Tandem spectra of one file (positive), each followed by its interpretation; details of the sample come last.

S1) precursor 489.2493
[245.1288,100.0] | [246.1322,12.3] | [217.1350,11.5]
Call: Composition C28H33N4O4+; not identified further. Estimated probability 0.98. Elutes at 3.1 min.
Peak assignments: 245.1288: C14H17N2O2+

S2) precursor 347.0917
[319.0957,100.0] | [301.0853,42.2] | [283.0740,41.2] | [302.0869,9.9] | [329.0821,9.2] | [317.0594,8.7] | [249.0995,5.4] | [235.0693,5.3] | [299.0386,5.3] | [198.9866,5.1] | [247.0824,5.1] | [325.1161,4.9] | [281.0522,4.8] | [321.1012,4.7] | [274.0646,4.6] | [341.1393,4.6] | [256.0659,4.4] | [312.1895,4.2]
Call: Composition C21H15O5+; not identified further. Estimated probability 0.91. Elutes at 3.1 min.
Peak assignments: 329.0821: C21H13O4+ loss of H2O; 319.0957: C20H15O4+ loss of CO; 301.0853: C20H13O3+ loss of CH2O2; 283.0740: C20H11O2+ loss of CH2O2 + H2O

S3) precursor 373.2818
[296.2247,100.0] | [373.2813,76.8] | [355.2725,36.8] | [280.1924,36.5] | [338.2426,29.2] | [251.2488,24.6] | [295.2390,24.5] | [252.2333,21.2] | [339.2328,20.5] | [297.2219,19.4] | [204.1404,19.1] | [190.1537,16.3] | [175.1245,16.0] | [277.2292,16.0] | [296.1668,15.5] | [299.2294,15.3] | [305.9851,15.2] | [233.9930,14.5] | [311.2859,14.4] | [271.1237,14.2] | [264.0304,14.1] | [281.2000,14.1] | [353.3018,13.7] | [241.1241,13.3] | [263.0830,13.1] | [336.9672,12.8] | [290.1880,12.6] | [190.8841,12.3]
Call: No confident match or formula. Elutes at 4.2 min.

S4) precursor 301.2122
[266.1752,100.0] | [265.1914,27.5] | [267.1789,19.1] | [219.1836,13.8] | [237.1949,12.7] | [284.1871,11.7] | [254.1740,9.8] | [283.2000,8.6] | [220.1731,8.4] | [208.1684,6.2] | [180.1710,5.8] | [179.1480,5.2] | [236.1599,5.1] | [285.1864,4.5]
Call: Composition C15H29N2O4+; not identified further. Estimated probability 0.99. Elutes at 4.3 min.
Peak assignments: 283.2000: C15H27N2O3+ loss of H2O; 266.1752: C15H24NO3+ loss of H2O + NH3; 265.1914: C15H25N2O2+ loss of 2 H2O; 254.1740: C14H24NO3+ loss of CH5NO; 237.1949: C14H25N2O+ loss of CH2O2 + H2O; 208.1684: C13H22NO+ loss of C2H7NO3

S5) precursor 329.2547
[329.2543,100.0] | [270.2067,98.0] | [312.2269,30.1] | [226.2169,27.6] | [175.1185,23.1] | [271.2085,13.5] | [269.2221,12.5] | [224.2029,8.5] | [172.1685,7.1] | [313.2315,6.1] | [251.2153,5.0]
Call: C16H33N4O3+; most likely C16H32N4O3 as [M+H]+. No structure assigned. Estimated probability 0.95. Elutes at 4.5 min.
Peak assignments: 329.2543: C16H33N4O3+ (precursor); 312.2269: C16H30N3O3+ loss of NH3; 270.2067: C15H28NO3+ loss of CH5N3; 269.2221: C15H29N2O2+ loss of CH4N2O; 226.2169: C14H28NO+; 175.1185: C6H15N4O2+; 172.1685: C10H22NO+

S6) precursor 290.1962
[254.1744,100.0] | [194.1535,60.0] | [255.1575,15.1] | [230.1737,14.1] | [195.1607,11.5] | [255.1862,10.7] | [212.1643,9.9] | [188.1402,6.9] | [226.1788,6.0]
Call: C14H28NO5+; most likely C14H27NO5 as [M+H]+. No structure assigned. Estimated probability 0.89. Elutes at 4.6 min.
Peak assignments: 254.1744: C14H24NO3+ loss of 2 H2O; 230.1737: C12H24NO3+ loss of C2H4O2; 212.1643: C12H22NO2+ loss of C2H6O3; 194.1535: C12H20NO+ loss of C2H8O4

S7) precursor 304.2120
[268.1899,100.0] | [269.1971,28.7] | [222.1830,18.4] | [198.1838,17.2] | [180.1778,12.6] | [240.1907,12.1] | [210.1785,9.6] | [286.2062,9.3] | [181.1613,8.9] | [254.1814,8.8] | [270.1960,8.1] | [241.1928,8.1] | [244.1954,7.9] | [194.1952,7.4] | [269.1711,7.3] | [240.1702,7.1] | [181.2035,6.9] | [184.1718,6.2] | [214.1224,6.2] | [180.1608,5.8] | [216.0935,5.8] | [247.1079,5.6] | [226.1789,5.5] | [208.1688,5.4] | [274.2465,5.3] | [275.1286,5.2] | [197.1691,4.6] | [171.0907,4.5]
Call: Composition C15H30NO5+; not identified further. Estimated probability 0.91. Elutes at 5.0 min.
Peak assignments: 268.1899: C15H26NO3+ loss of 2 H2O; 226.1789: C13H24NO2+ loss of C2H6O3; 208.1688: C13H22NO+ loss of C2H8O4

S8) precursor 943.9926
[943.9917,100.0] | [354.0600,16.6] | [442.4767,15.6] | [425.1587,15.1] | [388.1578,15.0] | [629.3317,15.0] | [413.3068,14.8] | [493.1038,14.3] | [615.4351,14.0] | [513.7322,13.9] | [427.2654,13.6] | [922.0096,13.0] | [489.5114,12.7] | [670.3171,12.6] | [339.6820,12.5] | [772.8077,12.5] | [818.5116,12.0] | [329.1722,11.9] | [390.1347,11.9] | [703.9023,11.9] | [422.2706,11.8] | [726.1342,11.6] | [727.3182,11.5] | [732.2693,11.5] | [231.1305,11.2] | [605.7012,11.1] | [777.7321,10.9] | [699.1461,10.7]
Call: Not annotated. Elutes at 5.2 min.

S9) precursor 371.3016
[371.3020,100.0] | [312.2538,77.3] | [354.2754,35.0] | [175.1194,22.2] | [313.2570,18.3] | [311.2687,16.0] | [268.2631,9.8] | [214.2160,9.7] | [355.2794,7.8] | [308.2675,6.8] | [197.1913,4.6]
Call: Composition C19H39N4O3+; not identified further. Estimated probability 0.99. Elutes at 5.5 min.
Peak assignments: 371.3020: C19H39N4O3+ (precursor); 354.2754: C19H36N3O3+ loss of NH3; 312.2538: C18H34NO3+ loss of CH5N3; 311.2687: C18H35N2O2+ loss of CH4N2O; 268.2631: C17H34NO+; 214.2160: C13H28NO+; 175.1194: C6H15N4O2+

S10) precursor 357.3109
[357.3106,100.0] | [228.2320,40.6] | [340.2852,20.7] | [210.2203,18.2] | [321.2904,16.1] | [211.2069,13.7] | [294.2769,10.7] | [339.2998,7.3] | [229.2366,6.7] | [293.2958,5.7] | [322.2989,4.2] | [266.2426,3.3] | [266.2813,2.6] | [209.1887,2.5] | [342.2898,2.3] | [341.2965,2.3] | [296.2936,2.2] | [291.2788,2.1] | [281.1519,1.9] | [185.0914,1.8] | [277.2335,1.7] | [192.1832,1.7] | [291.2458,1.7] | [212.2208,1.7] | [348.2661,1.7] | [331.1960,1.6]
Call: Composition C20H41N2O3+; not identified further. Class: Carboxylic acids and derivatives. Estimated probability 1.00. Elutes at 5.6 min.
Peak assignments: 357.3106: C20H41N2O3+ (precursor); 340.2852: C20H38NO3+ loss of NH3; 339.2998: C20H39N2O2+ loss of H2O; 321.2904: C20H37N2O+ loss of 2 H2O; 296.2936: C19H38NO+ loss of CH3NO2; 293.2958: C19H37N2+ loss of CH2O2 + H2O; 291.2788: C19H35N2+ loss of CH6O3; 228.2320: C14H30NO+

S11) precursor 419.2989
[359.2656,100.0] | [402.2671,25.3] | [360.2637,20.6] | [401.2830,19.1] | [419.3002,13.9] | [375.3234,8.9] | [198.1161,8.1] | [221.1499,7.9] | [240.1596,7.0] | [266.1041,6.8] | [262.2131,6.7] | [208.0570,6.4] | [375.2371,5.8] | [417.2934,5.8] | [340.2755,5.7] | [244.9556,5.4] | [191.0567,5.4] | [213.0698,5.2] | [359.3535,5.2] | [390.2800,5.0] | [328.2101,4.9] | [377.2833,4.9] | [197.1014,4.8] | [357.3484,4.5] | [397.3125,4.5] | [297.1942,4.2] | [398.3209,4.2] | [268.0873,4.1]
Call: Composition C21H40N4NaO3+; not identified further. Class: Carboxylic acids and derivatives. Estimated probability 0.94. Elutes at 5.6 min.
Peak assignments: 375.2371: C18H32N4NaO3+ loss of C3H8; 360.2637: C21H34N3O2+ loss of H6NNaO; 359.2656: C20H36N2NaO2+ loss of CH4N2O; 240.1596: C13H22NO3+; 197.1014: C6H14N4NaO2+

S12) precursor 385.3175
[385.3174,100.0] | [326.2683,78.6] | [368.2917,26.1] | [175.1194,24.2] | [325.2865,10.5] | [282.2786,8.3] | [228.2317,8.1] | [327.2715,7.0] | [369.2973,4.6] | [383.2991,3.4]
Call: Composition C20H41N4O3+; not identified further. Class: Carboxylic acids and derivatives. Estimated probability 1.00. Elutes at 5.7 min.
Peak assignments: 385.3174: C20H41N4O3+ (precursor); 368.2917: C20H38N3O3+ loss of NH3; 326.2683: C19H36NO3+ loss of CH5N3; 282.2786: C18H36NO+; 228.2317: C14H30NO+; 175.1194: C6H15N4O2+

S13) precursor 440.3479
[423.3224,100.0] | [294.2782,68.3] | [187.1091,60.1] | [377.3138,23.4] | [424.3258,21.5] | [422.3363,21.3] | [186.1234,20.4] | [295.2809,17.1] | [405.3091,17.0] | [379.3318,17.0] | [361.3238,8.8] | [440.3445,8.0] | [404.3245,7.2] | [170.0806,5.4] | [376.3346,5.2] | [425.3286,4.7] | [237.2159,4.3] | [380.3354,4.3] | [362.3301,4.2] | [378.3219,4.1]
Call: C24H46N3O4+; most likely C24H45N3O4 as [M+H]+. No structure assigned. Class: Carboxylic acids and derivatives. Estimated probability 0.93. Elutes at 5.7 min.
Peak assignments: 440.3445: C24H46N3O4+ (precursor); 423.3224: C24H43N2O4+ loss of NH3; 422.3363: C24H44N3O3+ loss of H2O; 405.3091: C24H41N2O3+ loss of H2O + NH3; 379.3318: C23H43N2O2+ loss of CH3NO2; 294.2782: C19H36NO+; 186.1234: C8H16N3O2+; 170.0806: C8H12NO3+

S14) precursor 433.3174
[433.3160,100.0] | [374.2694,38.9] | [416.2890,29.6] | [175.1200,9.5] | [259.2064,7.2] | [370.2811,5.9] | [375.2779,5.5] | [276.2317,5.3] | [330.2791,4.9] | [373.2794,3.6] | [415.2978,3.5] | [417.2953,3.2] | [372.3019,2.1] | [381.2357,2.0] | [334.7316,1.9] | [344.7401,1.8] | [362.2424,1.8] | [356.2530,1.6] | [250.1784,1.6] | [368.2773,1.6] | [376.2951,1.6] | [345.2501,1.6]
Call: C24H41N4O3+; most likely C24H40N4O3 as [M+H]+. No structure assigned. Estimated probability 0.80. Elutes at 5.7 min.
Peak assignments: 433.3160: C24H41N4O3+ (precursor); 416.2890: C24H38N3O3+ loss of NH3; 376.2951: C22H38N3O2+ loss of C2H3NO; 375.2779: C23H37NO3+•; 374.2694: C23H36NO3+ loss of CH5N3; 372.3019: C23H38N3O+ loss of CH3NO2; 362.2424: C20H32N3O3+ loss of C4H9N; 330.2791: C22H36NO+; 276.2317: C18H30NO+; 259.2064: C18H27O+

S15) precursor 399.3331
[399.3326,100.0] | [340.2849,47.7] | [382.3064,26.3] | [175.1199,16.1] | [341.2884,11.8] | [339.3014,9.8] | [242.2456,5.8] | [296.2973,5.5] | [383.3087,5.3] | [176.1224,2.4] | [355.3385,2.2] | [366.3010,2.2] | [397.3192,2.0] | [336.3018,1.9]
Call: Composition C21H43N4O3+; not identified further. Estimated probability 1.00. Elutes at 5.9 min.
Peak assignments: 399.3326: C21H43N4O3+ (precursor); 382.3064: C21H40N3O3+ loss of NH3; 340.2849: C20H38NO3+ loss of CH5N3; 339.3014: C20H39N2O2+ loss of CH4N2O; 336.3018: C20H38N3O+ loss of CH5NO2

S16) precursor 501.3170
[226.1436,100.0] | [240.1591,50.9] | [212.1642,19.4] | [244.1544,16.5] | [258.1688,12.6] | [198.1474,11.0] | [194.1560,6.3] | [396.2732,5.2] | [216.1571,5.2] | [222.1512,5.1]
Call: Composition C25H45N2O8+; not identified further. Estimated probability 0.93. Elutes at 6.0 min.
Candidates for C25H44N2O8 [M+H]+, with the chance of each: serratamolide F, CCCCCCCC1CC(=O)NC(CO)C(=O)OC(CCCCCC)CC(=O)NC(CO)C(=O)O1 0.38; none of these 0.62
Peak assignments: 396.2732: C22H38NO5+; 258.1688: C13H24NO4+; 244.1544: C12H22NO4+; 240.1591: C13H22NO3+; 226.1436: C12H20NO3+; 212.1642: C12H22NO2+

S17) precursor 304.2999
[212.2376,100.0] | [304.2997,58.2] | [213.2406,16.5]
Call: [M]+ of C21H38N: Benzododecinium, CCCCCCCCCCCC[N+](C)(C)Cc1ccccc1, or an isomer much like it. Estimated probability 0.94. Elutes at 6.2 min.
Candidates for C21H38N [M]+, with the chance of each: Benzododecinium, CCCCCCCCCCCC[N+](C)(C)Cc1ccccc1 0.94; none of these 0.06
Peak assignments: 304.2997: C21H38N+ (precursor); 212.2376: C14H30N+ loss of C7H8

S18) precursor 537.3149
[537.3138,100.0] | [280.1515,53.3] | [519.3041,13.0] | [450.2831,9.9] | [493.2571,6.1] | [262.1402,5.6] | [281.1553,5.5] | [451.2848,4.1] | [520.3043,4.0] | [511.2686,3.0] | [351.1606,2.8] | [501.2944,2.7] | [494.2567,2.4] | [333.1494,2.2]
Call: Composition C26H46N2NaO8+; not identified further. Estimated probability 0.99. Elutes at 6.3 min.
Peak assignments: 537.3138: C26H46N2NaO8+ (precursor); 519.3041: C26H44N2NaO7+ loss of H2O; 280.1515: C13H23NNaO4+; 262.1402: C13H21NNaO3+

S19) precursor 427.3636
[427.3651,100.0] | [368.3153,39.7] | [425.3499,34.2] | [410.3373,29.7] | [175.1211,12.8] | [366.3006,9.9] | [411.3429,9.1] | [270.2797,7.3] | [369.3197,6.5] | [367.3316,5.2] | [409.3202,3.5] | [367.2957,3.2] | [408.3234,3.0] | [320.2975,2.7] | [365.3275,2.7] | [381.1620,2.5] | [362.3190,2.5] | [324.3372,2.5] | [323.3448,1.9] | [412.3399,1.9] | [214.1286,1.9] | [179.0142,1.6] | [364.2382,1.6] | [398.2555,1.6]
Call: C23H47N4O3+; most likely C23H46N4O3 as [M+H]+. No structure assigned. Class: Carboxylic acids and derivatives. Estimated probability 0.71. Elutes at 6.6 min.
Peak assignments: 427.3651: C23H47N4O3+ (precursor); 410.3373: C23H44N3O3+ loss of NH3; 368.3153: C22H42NO3+ loss of CH5N3; 367.3316: C22H43N2O2+ loss of CH4N2O; 367.2957: C21H39N2O3+ loss of C2H8N2; 366.3006: C22H40NO3+ loss of CH7N3; 365.3275: C21H41N4O+ loss of C2H6O2; 324.3372: C20H42N3+; 270.2797: C17H36NO+

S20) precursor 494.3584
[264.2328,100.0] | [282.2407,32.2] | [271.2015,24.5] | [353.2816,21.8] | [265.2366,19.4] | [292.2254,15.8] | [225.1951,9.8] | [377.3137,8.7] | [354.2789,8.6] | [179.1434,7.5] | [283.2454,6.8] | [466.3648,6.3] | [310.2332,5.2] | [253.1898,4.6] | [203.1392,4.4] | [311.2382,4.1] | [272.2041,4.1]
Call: C27H48N3O5+; most likely C27H47N3O5 as [M+H]+. No structure assigned. Estimated probability 0.97. Elutes at 6.9 min.
Peak assignments: 466.3648: C26H48N3O4+ loss of CO; 354.2789: C24H36NO+; 310.2332: C13H32N3O5+; 271.2015: C14H27N2O3+; 264.2328: C17H30NO+; 253.1898: C14H25N2O2+; 225.1951: C13H25N2O+; 203.1392: C9H19N2O3+; 179.1434: C12H19O+

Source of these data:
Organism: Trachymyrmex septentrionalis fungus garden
MS platform: maXis
This injection: method: C18 reversed phase, ESI, maXis Q-TOF; extract: dichloromethane/methanol; material: fungus garden
Data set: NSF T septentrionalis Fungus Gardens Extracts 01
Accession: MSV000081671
